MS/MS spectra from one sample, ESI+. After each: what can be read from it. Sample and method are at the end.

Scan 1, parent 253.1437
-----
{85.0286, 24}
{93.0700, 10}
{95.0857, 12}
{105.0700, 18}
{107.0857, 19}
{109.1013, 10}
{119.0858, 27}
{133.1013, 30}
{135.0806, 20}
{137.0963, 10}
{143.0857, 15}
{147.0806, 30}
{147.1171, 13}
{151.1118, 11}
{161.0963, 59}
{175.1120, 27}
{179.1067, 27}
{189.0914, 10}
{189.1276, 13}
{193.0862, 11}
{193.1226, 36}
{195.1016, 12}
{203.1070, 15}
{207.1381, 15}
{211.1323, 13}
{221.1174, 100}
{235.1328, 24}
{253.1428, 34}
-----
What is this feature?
The ion is C14H21O4+. Estimated probability 1.00. Retention 496 s.

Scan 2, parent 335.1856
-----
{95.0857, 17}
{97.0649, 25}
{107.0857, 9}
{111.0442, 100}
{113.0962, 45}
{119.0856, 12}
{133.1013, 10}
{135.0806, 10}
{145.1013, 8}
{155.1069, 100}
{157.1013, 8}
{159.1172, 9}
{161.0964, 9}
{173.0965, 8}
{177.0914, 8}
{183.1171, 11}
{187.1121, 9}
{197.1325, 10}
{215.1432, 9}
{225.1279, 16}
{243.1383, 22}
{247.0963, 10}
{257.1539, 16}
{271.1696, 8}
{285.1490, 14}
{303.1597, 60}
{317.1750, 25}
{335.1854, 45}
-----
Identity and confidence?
The ion is C19H27O5+. Estimated probability 1.00. Retention 494 s.

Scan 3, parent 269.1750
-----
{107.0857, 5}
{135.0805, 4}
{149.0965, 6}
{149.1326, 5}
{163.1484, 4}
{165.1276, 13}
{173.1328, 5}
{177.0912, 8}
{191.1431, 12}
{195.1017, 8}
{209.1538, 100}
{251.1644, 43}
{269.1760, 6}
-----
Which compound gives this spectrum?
Ion C15H25O4+, likely [M+H]+ of C15H24O4; structure open. Estimated probability 0.93. Retention 489 s.

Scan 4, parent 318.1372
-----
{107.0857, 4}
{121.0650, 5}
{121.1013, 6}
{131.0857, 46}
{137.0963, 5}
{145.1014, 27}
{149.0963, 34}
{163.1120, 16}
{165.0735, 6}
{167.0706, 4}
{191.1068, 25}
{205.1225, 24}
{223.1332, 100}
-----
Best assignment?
Best ion formula, uncertain: C14H24NO5S+. Estimated probability 0.72. Retention 496 s.

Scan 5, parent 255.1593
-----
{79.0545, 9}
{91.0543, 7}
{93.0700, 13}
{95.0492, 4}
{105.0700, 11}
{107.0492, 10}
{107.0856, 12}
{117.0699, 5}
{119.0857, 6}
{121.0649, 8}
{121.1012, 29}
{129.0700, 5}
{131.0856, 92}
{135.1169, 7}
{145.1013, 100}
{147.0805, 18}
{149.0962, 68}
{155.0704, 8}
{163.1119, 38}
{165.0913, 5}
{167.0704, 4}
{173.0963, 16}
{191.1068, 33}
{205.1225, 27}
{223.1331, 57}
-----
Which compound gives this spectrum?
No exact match. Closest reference: 12-hydroxyjasmonic acid, O=C(O)CC1CCC(=O)C1CC=CCCO ([M+H]+ 227.1278), shifted by +28.0313 (+C2H4). Formula C14H22O4, [M+H]+. The scaffold is a hypothesis. Retention 493 s.

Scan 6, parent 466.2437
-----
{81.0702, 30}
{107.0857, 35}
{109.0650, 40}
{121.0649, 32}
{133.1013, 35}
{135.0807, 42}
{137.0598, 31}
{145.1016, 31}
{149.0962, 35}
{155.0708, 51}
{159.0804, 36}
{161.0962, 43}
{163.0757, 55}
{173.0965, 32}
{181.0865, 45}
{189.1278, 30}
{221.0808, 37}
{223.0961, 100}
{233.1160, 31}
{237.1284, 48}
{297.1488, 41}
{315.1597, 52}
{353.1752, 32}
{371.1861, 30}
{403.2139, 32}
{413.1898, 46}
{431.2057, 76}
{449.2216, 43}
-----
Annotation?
Ion C24H36NO8+, likely [M+NH4]+ of C24H32O8; structure open. Estimated probability 0.96. Retention 488 s.

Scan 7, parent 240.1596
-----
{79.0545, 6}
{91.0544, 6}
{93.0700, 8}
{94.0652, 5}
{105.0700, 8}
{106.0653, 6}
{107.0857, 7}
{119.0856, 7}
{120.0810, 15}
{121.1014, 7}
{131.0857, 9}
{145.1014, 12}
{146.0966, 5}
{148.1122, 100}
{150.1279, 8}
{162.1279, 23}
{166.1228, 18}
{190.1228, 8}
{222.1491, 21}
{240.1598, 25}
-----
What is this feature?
The ion is C13H22NO3+. Estimated probability 1.00. Retention 497 s.

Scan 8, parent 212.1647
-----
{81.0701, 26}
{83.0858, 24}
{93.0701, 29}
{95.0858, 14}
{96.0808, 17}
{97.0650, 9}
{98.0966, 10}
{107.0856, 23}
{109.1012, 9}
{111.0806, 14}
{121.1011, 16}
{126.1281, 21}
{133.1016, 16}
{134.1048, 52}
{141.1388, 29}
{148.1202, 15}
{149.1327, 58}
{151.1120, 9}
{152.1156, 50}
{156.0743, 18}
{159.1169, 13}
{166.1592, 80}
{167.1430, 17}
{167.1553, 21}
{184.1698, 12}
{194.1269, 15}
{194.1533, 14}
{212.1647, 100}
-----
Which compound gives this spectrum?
The ion is C12H22NO2+. Estimated probability 1.00. Retention 491 s.

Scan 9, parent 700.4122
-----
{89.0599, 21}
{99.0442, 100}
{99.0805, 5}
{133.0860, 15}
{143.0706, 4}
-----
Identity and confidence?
Ion C32H62NO15+, likely [M+NH4]+ of C32H58O15; structure open. Estimated probability 0.99. Retention 494 s.

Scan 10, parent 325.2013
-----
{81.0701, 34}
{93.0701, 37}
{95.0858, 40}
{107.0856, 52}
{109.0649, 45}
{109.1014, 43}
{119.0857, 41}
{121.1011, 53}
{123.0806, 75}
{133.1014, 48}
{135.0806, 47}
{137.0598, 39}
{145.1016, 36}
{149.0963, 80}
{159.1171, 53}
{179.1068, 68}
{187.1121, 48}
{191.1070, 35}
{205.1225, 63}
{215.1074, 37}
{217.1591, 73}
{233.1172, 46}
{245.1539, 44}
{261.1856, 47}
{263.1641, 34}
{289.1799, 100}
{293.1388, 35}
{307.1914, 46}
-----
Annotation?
The ion is C18H29O5+. Estimated probability 1.00. Retention 497 s.

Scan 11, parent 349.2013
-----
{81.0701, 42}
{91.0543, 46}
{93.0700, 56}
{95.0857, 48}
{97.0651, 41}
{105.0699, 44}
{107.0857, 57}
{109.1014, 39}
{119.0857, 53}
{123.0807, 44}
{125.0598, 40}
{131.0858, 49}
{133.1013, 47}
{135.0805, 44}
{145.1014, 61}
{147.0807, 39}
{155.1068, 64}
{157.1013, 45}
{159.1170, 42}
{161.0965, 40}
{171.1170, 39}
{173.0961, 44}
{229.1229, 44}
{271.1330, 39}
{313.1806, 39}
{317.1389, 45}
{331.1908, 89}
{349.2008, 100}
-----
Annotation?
Ion C20H29O5+, likely [M+H]+ of C20H28O5; structure open. Estimated probability 0.80. Retention 499 s.

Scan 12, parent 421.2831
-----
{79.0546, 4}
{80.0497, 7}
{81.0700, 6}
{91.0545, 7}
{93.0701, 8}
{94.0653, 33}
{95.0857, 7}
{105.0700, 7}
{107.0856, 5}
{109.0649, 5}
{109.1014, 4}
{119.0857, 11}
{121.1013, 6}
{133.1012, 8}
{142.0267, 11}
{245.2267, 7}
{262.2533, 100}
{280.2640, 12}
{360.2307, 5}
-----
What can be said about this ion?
Ion C20H42N2O5P+, likely [M+H]+ of C20H41N2O5P; structure open. Estimated probability 0.95. Retention 490 s.
Candidates for C20H41N2O5P [M+H]+, with the chance of each: CCCCCCCCCC=CCCC=CC(O)C(N)COP(=O)(O)OCCN (in silico), p=0.16 | something else, p=0.84

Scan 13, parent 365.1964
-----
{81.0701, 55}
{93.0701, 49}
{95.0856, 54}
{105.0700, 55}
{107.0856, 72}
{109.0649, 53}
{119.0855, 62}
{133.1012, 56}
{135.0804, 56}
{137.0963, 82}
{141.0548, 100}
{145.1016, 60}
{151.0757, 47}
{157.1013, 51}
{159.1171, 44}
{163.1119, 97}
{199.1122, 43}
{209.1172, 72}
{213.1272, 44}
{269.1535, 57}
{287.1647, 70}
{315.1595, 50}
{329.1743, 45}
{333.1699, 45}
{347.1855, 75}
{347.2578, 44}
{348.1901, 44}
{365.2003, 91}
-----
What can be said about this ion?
The ion is C20H29O6+. Estimated probability 0.99. Retention 498 s.

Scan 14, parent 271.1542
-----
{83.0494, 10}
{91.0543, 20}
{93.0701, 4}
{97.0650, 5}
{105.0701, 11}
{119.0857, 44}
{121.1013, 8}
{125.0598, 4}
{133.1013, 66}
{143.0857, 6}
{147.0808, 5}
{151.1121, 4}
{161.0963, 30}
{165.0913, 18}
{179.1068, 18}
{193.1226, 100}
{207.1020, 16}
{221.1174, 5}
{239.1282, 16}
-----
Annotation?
The ion is C14H23O5+. Estimated probability 1.00. Retention 495 s.

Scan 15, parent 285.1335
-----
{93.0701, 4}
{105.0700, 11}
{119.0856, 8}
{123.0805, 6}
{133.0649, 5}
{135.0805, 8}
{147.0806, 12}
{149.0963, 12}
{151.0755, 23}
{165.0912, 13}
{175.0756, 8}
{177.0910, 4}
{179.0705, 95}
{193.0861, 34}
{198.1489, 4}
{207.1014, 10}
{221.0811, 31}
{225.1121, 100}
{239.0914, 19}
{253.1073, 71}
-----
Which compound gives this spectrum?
Ion C14H21O6+, likely [M+H]+ of C14H20O6; structure open. Estimated probability 0.99. Retention 482 s.

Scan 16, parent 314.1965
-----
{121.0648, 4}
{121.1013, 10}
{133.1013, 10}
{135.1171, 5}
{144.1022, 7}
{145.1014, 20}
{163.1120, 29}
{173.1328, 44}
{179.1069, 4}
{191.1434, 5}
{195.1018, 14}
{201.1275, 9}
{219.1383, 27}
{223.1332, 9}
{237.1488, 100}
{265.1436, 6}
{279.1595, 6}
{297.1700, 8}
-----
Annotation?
The ion is C16H28NO5+. Estimated probability 1.00. Retention 495 s.

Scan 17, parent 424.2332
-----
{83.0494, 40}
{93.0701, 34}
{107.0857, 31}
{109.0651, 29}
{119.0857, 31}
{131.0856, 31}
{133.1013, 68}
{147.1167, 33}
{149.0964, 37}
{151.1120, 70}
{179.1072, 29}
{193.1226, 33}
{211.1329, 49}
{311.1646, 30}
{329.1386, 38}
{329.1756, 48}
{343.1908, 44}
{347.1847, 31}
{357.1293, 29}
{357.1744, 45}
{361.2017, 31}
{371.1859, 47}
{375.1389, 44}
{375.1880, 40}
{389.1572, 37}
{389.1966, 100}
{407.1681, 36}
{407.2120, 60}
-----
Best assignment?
Ion C22H34NO7+, likely [M+NH4]+ of C22H30O7; structure open. Estimated probability 0.98. Retention 484 s.

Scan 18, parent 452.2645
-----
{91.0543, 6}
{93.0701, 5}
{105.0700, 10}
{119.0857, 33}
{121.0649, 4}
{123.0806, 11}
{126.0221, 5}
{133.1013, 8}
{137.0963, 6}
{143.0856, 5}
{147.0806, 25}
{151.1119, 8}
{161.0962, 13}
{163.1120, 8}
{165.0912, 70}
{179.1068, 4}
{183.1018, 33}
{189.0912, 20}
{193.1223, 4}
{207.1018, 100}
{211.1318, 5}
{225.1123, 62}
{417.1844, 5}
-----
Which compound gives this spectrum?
Ion C24H38NO7+, likely [M+NH4]+ of C24H34O7; structure open. Estimated probability 0.99. Retention 494 s.

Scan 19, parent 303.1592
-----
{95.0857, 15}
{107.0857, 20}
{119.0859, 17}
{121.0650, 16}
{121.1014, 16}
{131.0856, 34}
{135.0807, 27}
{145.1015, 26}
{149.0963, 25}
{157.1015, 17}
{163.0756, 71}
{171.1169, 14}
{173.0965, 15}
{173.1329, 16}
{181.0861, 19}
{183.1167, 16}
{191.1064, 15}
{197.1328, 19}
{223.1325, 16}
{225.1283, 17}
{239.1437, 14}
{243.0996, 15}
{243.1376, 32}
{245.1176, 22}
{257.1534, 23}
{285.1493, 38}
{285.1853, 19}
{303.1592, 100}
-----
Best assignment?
The ion is C18H23O4+. Estimated probability 0.98. Retention 483 s.

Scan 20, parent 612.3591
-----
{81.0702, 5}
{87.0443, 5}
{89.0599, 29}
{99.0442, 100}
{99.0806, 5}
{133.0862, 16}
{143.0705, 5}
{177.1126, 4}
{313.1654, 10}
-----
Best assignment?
Ion C28H54NO13+, likely [M+NH4]+ of C28H50O13; structure open. Estimated probability 0.97. Retention 497 s.

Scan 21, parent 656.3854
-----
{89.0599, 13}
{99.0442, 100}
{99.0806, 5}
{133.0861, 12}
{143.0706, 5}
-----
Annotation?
Ion C30H58NO14+, likely [M+NH4]+ of C30H54O14; structure open. Estimated probability 0.99. Retention 495 s.

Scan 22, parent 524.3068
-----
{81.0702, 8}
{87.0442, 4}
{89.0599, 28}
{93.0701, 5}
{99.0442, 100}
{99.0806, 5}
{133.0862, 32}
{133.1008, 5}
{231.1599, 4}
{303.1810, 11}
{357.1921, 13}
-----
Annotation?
Ion C24H46NO11+, likely [M+NH4]+ of C24H42O11; structure open. Class: Organooxygen compounds. Estimated probability 0.94. Retention 490 s.

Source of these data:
Source given for the study: Ocean Environmental Samples
Instrument: Q Exactive
Run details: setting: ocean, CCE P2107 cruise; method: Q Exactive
Data set: 220420 CCEP2107JA EnvMetabOrbi
